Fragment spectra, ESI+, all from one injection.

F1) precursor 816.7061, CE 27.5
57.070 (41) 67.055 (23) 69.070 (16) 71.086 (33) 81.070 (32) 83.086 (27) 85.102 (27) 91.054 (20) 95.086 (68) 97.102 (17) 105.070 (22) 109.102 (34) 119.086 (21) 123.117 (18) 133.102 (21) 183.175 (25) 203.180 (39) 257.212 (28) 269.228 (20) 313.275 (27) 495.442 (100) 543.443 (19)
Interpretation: triacylglycerol; TG 48:4; C51H90O6; [M+NH4]+. It comes off at 1169 s.

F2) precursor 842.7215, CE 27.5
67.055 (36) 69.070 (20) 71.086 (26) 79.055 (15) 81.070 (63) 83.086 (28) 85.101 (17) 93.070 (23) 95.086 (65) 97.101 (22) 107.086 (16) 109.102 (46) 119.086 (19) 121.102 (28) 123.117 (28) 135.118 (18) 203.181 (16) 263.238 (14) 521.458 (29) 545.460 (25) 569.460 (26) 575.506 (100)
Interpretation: triacylglycerol; TG 50:5; C53H92O6; [M+NH4]+. It comes off at 1174 s.

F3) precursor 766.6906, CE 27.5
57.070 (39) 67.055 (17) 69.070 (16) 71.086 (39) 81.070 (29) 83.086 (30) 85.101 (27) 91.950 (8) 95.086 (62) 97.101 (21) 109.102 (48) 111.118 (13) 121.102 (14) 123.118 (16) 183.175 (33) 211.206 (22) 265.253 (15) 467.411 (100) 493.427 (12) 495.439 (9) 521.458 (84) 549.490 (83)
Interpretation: Level 3: TG 44:1 | C47H88O6 | [M+NH4]+. Sum composition; the individual chains are not resolved. It comes off at 1174 s.

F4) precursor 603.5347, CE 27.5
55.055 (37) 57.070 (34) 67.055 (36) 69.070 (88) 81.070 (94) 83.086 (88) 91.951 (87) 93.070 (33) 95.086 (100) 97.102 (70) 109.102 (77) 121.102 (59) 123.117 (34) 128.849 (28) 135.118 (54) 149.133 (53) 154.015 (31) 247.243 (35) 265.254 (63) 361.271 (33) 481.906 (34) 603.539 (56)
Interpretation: Composition C39H71O4+; not identified further. Estimated probability 1.00. It comes off at 1175 s.

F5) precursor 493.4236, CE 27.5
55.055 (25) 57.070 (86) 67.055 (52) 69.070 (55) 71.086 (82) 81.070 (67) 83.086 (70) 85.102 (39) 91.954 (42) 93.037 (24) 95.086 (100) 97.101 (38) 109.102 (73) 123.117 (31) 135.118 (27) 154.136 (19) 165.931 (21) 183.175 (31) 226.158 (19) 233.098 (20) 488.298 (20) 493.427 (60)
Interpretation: Ion formula probably C31H57O4+. It comes off at 1170 s.

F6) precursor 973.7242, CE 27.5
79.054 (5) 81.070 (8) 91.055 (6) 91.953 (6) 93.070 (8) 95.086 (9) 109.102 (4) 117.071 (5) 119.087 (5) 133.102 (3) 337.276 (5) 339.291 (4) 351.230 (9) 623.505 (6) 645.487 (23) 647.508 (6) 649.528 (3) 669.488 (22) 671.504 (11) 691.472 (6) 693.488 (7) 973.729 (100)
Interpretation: Likely formula C63H98O6 ([M+Na]+, ion C63H98NaO6+). Estimated probability 0.92. It comes off at 1159 s.

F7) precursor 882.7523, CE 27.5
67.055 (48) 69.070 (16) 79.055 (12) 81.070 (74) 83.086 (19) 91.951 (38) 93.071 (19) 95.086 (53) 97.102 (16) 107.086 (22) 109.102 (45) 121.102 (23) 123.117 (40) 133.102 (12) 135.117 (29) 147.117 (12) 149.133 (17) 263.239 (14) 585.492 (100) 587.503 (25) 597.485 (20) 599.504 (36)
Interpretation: triacylglycerol; TG 53:6; C56H96O6; [M+NH4]+. It comes off at 1177 s.

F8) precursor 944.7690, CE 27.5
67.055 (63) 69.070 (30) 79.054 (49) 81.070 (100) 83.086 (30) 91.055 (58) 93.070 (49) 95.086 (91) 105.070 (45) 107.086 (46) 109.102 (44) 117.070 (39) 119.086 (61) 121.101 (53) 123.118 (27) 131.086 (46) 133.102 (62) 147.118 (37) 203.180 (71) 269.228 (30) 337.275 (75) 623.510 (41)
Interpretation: Ion formula probably C61H102NO6+. Another ion of the same compound would help confirm this. Estimated probability 0.57. It comes off at 1172 s.

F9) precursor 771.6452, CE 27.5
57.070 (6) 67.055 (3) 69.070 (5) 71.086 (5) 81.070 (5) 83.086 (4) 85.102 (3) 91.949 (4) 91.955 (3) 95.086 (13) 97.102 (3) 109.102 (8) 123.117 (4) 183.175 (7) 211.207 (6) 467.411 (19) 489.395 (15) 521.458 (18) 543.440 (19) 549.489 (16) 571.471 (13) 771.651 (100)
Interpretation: Likely formula C47H88O6 ([M+Na]+, ion C47H88NaO6+). Estimated probability 0.96. It comes off at 1174 s.

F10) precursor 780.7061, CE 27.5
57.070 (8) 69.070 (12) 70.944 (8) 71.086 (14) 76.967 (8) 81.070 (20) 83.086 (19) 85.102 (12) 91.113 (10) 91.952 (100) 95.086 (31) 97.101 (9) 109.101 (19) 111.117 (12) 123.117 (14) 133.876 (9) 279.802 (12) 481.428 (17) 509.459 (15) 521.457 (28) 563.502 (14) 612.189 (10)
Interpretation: [M+NH4]+ of TG 45:1, C48H90O6 (rule-based lipid annotation). It comes off at 1188 s.

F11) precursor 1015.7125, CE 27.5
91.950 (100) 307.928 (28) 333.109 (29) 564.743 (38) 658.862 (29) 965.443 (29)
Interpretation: Unknown. It comes off at 1170 s.

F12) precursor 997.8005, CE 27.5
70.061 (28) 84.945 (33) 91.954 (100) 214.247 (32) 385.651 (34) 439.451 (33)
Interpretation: Not annotated. It comes off at 1155 s.

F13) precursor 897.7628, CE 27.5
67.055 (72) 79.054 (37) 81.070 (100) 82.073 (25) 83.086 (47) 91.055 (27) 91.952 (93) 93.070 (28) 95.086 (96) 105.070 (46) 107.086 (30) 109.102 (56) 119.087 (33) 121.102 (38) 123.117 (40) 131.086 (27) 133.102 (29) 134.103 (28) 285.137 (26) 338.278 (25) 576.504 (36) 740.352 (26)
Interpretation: Composition C56H101N2O6+; not identified further. Another ion of the same compound would help confirm this. Estimated probability 0.93. It comes off at 1186 s.

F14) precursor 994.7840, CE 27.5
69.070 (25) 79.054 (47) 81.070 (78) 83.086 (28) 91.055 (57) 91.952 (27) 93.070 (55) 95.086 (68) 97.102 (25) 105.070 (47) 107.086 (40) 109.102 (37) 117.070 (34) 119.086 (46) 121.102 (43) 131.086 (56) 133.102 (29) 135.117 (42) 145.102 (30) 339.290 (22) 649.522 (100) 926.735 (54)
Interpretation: Composition C65H104NO6+; not identified further. Likely class: Glycerolipids. Estimated probability 1.00. It comes off at 1180 s.

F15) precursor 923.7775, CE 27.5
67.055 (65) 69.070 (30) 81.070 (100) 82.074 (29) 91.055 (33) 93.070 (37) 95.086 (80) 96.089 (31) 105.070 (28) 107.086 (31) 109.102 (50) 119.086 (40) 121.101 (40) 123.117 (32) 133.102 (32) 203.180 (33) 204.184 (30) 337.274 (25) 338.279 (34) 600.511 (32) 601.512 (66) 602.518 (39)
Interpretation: Composition C58H103N2O6+; not identified further. Another ion of the same compound would help confirm this. Estimated probability 0.94. It comes off at 1183 s.

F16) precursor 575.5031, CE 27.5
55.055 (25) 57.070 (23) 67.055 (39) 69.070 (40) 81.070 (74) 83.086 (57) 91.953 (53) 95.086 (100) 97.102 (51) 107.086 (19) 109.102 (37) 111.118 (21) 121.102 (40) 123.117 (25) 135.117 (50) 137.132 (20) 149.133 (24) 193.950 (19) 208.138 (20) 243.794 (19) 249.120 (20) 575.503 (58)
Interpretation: Ion formula probably C37H67O4+. Estimated probability 0.65. It comes off at 1170 s.

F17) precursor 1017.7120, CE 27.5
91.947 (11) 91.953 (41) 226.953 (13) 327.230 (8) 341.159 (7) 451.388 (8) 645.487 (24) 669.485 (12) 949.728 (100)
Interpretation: No annotation. It comes off at 1170 s.

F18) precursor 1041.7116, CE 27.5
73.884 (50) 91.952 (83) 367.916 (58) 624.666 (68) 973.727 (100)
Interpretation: Not annotated. It comes off at 1155 s.

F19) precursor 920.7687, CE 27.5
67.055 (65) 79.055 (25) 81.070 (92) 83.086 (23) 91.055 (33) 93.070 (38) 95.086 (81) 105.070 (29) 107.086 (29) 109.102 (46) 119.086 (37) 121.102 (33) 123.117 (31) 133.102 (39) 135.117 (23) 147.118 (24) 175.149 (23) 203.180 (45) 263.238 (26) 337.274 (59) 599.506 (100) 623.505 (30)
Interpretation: [M+NH4]+ of TG 56:8, C59H98O6 (rule-based lipid annotation). It comes off at 1182 s.

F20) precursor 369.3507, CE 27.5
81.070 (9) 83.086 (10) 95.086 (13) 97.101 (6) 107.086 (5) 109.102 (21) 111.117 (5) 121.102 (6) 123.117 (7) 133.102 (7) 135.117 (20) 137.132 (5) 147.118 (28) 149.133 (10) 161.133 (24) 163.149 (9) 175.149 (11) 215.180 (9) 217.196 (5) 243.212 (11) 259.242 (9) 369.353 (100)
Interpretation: Composition C27H45+; not identified further. Likely class: Steroids and steroid derivatives. Estimated probability 1.00. It comes off at 1172 s.

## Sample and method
Mass spectrometer: Thermo Q Exactive Orbitrap
Run type: pooled QC
This injection: chromatography: Reversed phase; Thermo Acclaim C30 (150 x 2.1mm,3um); material: Blood (plasma)
Title: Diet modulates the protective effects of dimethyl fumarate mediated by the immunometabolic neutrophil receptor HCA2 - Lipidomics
